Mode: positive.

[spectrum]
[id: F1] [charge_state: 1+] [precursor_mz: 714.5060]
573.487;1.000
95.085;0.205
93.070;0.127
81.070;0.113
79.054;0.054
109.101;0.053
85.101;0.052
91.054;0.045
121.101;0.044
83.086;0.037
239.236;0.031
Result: PE 34:3, C39H72NO8P, [M+H]+; phosphatidylethanolamine by its class-specific fragments. Elutes at 293 s.
Peak formulas, by exact mass: m/z 573.487 C37H65O4+ (loss of C2H8NO4P); m/z 121.101 C9H13+; m/z 109.101 C8H13+; m/z 95.085 C7H11+; m/z 93.070 C7H9+; m/z 91.054 C7H7+; m/z 85.101 C6H13+; m/z 81.070 C6H9+; m/z 79.054 C6H7+

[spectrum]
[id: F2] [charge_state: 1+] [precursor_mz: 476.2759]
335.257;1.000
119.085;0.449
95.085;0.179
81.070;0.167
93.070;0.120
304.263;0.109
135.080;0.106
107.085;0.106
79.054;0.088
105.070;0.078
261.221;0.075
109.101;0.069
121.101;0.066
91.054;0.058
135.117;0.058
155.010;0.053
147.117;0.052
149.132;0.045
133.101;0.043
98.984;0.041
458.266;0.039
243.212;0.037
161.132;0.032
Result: Lipid: LPE 18:3 (C23H42NO7P, [M+H]+). Elutes at 291 s.
Peak formulas, by exact mass: m/z 335.257 C21H35O3+ (loss of C2H8NO4P); m/z 304.263 C20H34NO+ (loss of C3H9O6P); m/z 261.221 C18H29O+; m/z 155.010 C3H8O5P+; m/z 149.132 C11H17+; m/z 147.117 C11H15+; m/z 135.117 C10H15+; m/z 135.080 C9H11O+; m/z 133.101 C10H13+; m/z 121.101 C9H13+; m/z 119.085 C9H11+; m/z 109.101 C8H13+; m/z 107.085 C8H11+; m/z 105.070 C8H9+; m/z 98.984 H4O4P+; m/z 95.085 C7H11+; m/z 93.070 C7H9+; m/z 91.054 C7H7+; m/z 81.070 C6H9+; m/z 79.054 C6H7+

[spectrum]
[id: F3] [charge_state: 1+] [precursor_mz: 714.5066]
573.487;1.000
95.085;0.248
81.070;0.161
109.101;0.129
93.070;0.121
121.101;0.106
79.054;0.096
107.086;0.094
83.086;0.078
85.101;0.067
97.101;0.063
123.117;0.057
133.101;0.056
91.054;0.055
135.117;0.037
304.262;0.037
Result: phosphatidylethanolamine; PE 34:3; C39H72NO8P; [M+H]+. Elutes at 298 s.
Peak formulas, by exact mass: m/z 573.487 C37H65O4+ (loss of C2H8NO4P); m/z 133.101 C10H13+; m/z 123.117 C9H15+; m/z 121.101 C9H13+; m/z 109.101 C8H13+; m/z 107.086 C8H11+; m/z 97.101 C7H13+; m/z 95.085 C7H11+; m/z 93.070 C7H9+; m/z 91.054 C7H7+; m/z 85.101 C6H13+; m/z 83.086 C6H11+; m/z 81.070 C6H9+; m/z 79.054 C6H7+

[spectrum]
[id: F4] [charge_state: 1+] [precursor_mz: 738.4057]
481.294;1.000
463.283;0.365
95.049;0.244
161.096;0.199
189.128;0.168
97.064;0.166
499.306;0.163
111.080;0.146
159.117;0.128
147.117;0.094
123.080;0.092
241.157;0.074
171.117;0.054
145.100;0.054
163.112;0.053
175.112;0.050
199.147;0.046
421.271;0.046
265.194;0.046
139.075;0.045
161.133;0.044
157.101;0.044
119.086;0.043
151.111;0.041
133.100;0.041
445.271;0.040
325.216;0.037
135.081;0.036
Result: Level 3: C38H56O13 | [M+NH4]+ | Cucurbitacin B 2-O-beta-D-glucoside or isomer | CC(=O)OC(C)(C)C=CC(=O)C(C)(O)C1C(O)CC2(C)C3CC=C4C(CC(OC5OC(CO)C(O)C(O)C5O)C(=O)C4(C)C)C3(C)C(=O)CC12C. Class: Lipids and lipid-like molecules / Steroids and steroid derivatives. Elutes at 232 s.
Peak formulas, by exact mass: m/z 481.294 C30H41O5+; m/z 421.271 C28H37O3+; m/z 325.216 C22H29O2+; m/z 265.194 C20H25+; m/z 199.147 C15H19+; m/z 189.128 C13H17O+; m/z 175.112 C12H15O+; m/z 171.117 C13H15+; m/z 163.112 C11H15O+; m/z 161.133 C12H17+; m/z 161.096 C11H13O+; m/z 159.117 C12H15+; m/z 157.101 C12H13+; m/z 151.111 C10H15O+; m/z 147.117 C11H15+; m/z 145.100 C11H13+; m/z 139.075 C8H11O2+; m/z 135.081 C9H11O+; m/z 133.100 C10H13+; m/z 123.080 C8H11O+; m/z 119.086 C9H11+; m/z 111.080 C7H11O+; m/z 97.064 C6H9O+; m/z 95.049 C6H7O+

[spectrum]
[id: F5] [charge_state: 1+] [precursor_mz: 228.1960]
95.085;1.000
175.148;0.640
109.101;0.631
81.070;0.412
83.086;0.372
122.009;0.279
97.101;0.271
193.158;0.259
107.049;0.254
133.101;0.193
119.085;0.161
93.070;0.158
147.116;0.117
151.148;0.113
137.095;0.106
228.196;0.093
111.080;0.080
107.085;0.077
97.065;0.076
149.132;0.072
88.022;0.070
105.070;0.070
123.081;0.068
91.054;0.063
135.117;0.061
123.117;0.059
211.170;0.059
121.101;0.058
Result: Composition C13H26NO2+; not identified further. Class: Fatty Acyls. Elutes at 241 s.
Peak formulas, by exact mass: m/z 228.196 C13H26NO2+ (precursor); m/z 211.170 C13H23O2+ (loss of NH3); m/z 193.158 C13H21O+ (loss of H2O + NH3); m/z 175.148 C13H19+ (loss of 2 H2O + NH3); m/z 151.148 C11H19+ (loss of C2H7NO2); m/z 149.132 C11H17+ (loss of C2H9NO2); m/z 147.116 C11H15+ (loss of C2H11NO2); m/z 135.117 C10H15+ (loss of C3H11NO2); m/z 133.101 C10H13+ (loss of C3H13NO2); m/z 123.117 C9H15+ (loss of C4H11NO2); m/z 123.081 C8H11O+ (loss of C5H15NO); m/z 121.101 C9H13+ (loss of C4H13NO2); m/z 119.085 C9H11+ (loss of C4H15NO2); m/z 111.080 C7H11O+ (loss of C6H15NO); m/z 109.101 C8H13+ (loss of C5H13NO2); m/z 107.085 C8H11+ (loss of C5H15NO2); m/z 107.049 C7H7O+ (loss of C6H19NO); m/z 105.070 C8H9+ (loss of C5H17NO2); m/z 97.101 C7H13+ (loss of C6H13NO2); m/z 97.065 C6H9O+ (loss of C7H17NO); m/z 95.085 C7H11+ (loss of C6H15NO2); m/z 93.070 C7H9+ (loss of C6H17NO2); m/z 91.054 C7H7+ (loss of C6H19NO2); m/z 83.086 C6H11+ (loss of C7H15NO2); m/z 81.070 C6H9+ (loss of C7H17NO2)

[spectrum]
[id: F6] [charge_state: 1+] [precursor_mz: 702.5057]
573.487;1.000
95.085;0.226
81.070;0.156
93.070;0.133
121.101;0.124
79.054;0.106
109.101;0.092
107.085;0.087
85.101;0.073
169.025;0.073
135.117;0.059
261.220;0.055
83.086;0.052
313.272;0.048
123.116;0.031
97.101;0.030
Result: Composition C38H73NO8P+; not identified further. Class: Glycerophospholipids. Elutes at 298 s.
Peak formulas, by exact mass: m/z 573.487 C37H65O4+ (loss of CH8NO4P); m/z 313.272 C19H37O3+; m/z 261.220 C18H29O+; m/z 169.025 C4H10O5P+; m/z 135.117 C10H15+; m/z 121.101 C9H13+; m/z 109.101 C8H13+; m/z 107.085 C8H11+; m/z 95.085 C7H11+; m/z 93.070 C7H9+; m/z 85.101 C6H13+; m/z 83.086 C6H11+; m/z 81.070 C6H9+; m/z 79.054 C6H7+

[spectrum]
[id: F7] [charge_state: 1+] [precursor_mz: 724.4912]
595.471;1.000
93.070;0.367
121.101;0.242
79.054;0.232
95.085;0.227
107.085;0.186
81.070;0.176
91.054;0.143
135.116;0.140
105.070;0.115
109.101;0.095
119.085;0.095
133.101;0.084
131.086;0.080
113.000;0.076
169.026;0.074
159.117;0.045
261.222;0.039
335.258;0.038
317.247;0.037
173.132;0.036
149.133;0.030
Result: Composition C38H72NNaO8P+; not identified further. Another ion of the same compound would help confirm this. Elutes at 297 s.
Peak formulas, by exact mass: m/z 159.117 C12H15+; m/z 135.116 C10H15+; m/z 133.101 C10H13+; m/z 131.086 C10H11+; m/z 121.101 C9H13+; m/z 119.085 C9H11+; m/z 109.101 C8H13+; m/z 107.085 C8H11+; m/z 105.070 C8H9+; m/z 95.085 C7H11+; m/z 93.070 C7H9+; m/z 91.054 C7H7+; m/z 81.070 C6H9+; m/z 79.054 C6H7+

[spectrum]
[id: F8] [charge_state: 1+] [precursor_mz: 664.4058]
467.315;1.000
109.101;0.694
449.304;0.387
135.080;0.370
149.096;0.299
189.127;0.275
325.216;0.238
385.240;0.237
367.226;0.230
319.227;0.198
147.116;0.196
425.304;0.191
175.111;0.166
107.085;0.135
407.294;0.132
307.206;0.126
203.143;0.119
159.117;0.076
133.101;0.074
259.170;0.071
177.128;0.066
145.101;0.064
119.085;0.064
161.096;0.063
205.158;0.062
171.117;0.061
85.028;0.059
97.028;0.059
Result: Likely formula C36H54O10 ([M+NH4]+, ion C36H58NO10+). Class: Steroids and steroid derivatives. Elutes at 232 s.
Peak formulas, by exact mass: m/z 467.315 C30H43O4+ (loss of C6H15NO6); m/z 425.304 C28H41O3+; m/z 407.294 C28H39O2+; m/z 367.226 C24H31O3+; m/z 325.216 C22H29O2+; m/z 319.227 C20H31O3+; m/z 307.206 C22H27O+; m/z 259.170 C17H23O2+; m/z 205.158 C14H21O+; m/z 203.143 C14H19O+; m/z 189.127 C13H17O+; m/z 177.128 C12H17O+; m/z 175.111 C12H15O+; m/z 171.117 C13H15+; m/z 161.096 C11H13O+; m/z 159.117 C12H15+; m/z 149.096 C10H13O+; m/z 147.116 C11H15+; m/z 145.101 C11H13+; m/z 135.080 C9H11O+; m/z 133.101 C10H13+; m/z 119.085 C9H11+; m/z 109.101 C8H13+; m/z 107.085 C8H11+; m/z 97.028 C5H5O2+; m/z 85.028 C4H5O2+
Structure candidates for C36H54O10 [M+NH4]+, most likely first: CC(C)=CC1CC(C)(O)C2C(CC3(C)C4CC=C5C(CC(OC6OC(CO)C(O)C(O)C6O)C(=O)C5(C)C)C4(C)C(=O)CC23C)O1 (in silico): 12%; something else: 88%

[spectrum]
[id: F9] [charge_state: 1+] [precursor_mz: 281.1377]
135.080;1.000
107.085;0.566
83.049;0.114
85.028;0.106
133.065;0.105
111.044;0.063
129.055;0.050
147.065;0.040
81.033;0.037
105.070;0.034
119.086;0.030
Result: Composition C15H21O5+; not identified further. Elutes at 293 s.
Peak formulas, by exact mass: m/z 147.065 C6H11O4+ (loss of C9H10O); m/z 135.080 C9H11O+ (loss of C6H10O4); m/z 133.065 C9H9O+ (loss of C6H12O4); m/z 129.055 C6H9O3+ (loss of C9H12O2); m/z 111.044 C6H7O2+ (loss of C9H14O3); m/z 107.085 C8H11+ (loss of C7H10O5); m/z 85.028 C4H5O2+ (loss of C11H16O3); m/z 83.049 C5H7O+ (loss of C10H14O4)
Structure candidates for C15H22O6 [M+H-H2O]+, most likely first: Cc1ccc(C2OC(CO)C(O)C(C(O)CO)O2)cc1C: 9%; Cc1ccc(C2OCC(O)C(C(O)C(O)CO)O2)c(C)c1: 5%; something else: 86%

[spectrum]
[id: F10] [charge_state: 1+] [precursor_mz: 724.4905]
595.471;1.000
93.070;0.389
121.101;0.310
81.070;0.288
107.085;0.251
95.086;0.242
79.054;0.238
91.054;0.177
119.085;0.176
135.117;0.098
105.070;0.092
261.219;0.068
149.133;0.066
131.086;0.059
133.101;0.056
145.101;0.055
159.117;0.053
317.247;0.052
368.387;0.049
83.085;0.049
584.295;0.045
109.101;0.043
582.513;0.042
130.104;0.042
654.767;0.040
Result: Composition C38H72NNaO8P+; not identified further. Another ion of the same compound would help confirm this. Elutes at 292 s.
Peak formulas, by exact mass: m/z 368.387 C24H50NO+; m/z 317.247 C21H33O2+; m/z 261.219 C16H30NaO+; m/z 159.117 C12H15+; m/z 149.133 C11H17+; m/z 145.101 C11H13+; m/z 135.117 C10H15+; m/z 133.101 C10H13+; m/z 131.086 C10H11+; m/z 121.101 C9H13+; m/z 119.085 C9H11+; m/z 109.101 C8H13+; m/z 107.085 C8H11+; m/z 105.070 C8H9+; m/z 95.086 C7H11+; m/z 93.070 C7H9+; m/z 91.054 C7H7+; m/z 83.085 C6H11+; m/z 81.070 C6H9+; m/z 79.054 C6H7+

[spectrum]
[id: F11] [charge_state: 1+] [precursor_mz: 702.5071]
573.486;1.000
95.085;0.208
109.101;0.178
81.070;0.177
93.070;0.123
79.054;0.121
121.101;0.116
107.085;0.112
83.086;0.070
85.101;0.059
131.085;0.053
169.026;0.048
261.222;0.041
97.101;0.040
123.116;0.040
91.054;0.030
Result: Composition C38H73NO8P+; not identified further. Class: Glycerophospholipids. Elutes at 292 s.
Peak formulas, by exact mass: m/z 573.486 C37H65O4+ (loss of CH8NO4P); m/z 169.026 C4H10O5P+; m/z 131.085 C10H11+; m/z 121.101 C9H13+; m/z 109.101 C8H13+; m/z 107.085 C8H11+; m/z 95.085 C7H11+; m/z 93.070 C7H9+; m/z 85.101 C6H13+; m/z 83.086 C6H11+; m/z 81.070 C6H9+; m/z 79.054 C6H7+

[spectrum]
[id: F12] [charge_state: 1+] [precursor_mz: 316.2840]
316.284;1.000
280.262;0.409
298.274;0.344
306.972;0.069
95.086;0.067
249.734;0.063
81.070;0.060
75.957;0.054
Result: Composition C18H38NO3+; not identified further. Elutes at 288 s.
Peak formulas, by exact mass: m/z 316.284 C18H38NO3+ (precursor); m/z 298.274 C18H36NO2+ (loss of H2O); m/z 280.262 C18H34NO+ (loss of 2 H2O); m/z 95.086 C7H11+; m/z 81.070 C6H9+

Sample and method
Organism or sample type: Cucumis melo and Bacillus subtilis
Acquired on: Q Exactive
Preparation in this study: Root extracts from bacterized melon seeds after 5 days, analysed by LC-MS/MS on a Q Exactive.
This injection: setting: root position: extremo; material: seed root; time: 5 days; genotype: pks knockout
Title: Bacterized roots 3
MassIVE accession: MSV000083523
